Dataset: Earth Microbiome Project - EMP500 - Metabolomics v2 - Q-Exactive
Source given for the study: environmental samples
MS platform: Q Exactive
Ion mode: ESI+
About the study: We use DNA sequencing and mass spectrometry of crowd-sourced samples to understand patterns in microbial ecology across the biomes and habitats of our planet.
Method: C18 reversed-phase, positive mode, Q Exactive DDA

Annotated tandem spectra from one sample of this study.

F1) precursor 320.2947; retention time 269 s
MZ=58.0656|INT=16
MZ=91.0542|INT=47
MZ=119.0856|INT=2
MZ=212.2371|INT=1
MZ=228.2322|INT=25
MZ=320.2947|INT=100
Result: Ion C21H38NO+, likely [M]+ of C21H38NO; structure open. Likely class: Benzene and substituted derivatives. (p = 0.95).
Candidates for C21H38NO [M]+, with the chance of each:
benzyl-(12-hydroxydodecyl)-dimethylazanium, C[N+](C)(CCCCCCCCCCCCO)Cc1ccccc1 (0.48)
benzyl-(2-hydroxydodecyl)-dimethylazanium, CCCCCCCCCCC(O)C[N+](C)(C)Cc1ccccc1 (0.12)
benzyl-(11-hydroxydodecyl)-dimethylazanium, CC(O)CCCCCCCCCC[N+](C)(C)Cc1ccccc1 (0.10)
not listed (0.30)
Fragment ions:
m/z 58.0656 C3H8N+
m/z 91.0542 C7H7+
m/z 228.2322 C14H30NO+ (C7H8 lost)
m/z 320.2947 precursor

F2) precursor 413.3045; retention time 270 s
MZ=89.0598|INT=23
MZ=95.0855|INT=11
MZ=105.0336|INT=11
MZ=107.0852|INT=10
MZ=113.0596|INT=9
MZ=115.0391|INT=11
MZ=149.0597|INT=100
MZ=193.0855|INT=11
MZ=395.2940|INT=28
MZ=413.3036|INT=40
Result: Ion formula C27H41O3+; adduct and structure open. (p = 0.99).
Fragment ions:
m/z 95.0855 C7H11+
m/z 105.0336 C7H5O+
m/z 107.0852 C8H11+
m/z 113.0596 C6H9O2+
m/z 115.0391 C5H7O3+
m/z 149.0597 C9H9O2+
m/z 193.0855 C11H13O3+
m/z 395.2940 C27H39O2+ (H2O lost)
m/z 413.3036 precursor

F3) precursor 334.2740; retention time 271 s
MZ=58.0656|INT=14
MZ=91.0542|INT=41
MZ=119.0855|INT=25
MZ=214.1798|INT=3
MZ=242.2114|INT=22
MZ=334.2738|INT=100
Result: Ion C21H36NO2+, likely [M]+ of C21H36NO2; structure open. (p = 0.83).
Candidates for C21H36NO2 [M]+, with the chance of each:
C[N+](C)(CCCCCCCCCCCC(=O)O)Cc1ccccc1 (in silico) (0.12)
CCc1ccc(C[N+](C)(C)CCCCCCCCCC(=O)O)cc1 (in silico) (0.04)
not listed (0.84)
Fragment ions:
m/z 58.0656 C3H8N+
m/z 91.0542 C7H7+
m/z 119.0855 C9H11+
m/z 214.1798 C12H24NO2+ (C9H12 lost)
m/z 242.2114 C14H28NO2+ (C7H8 lost)
m/z 334.2738 precursor
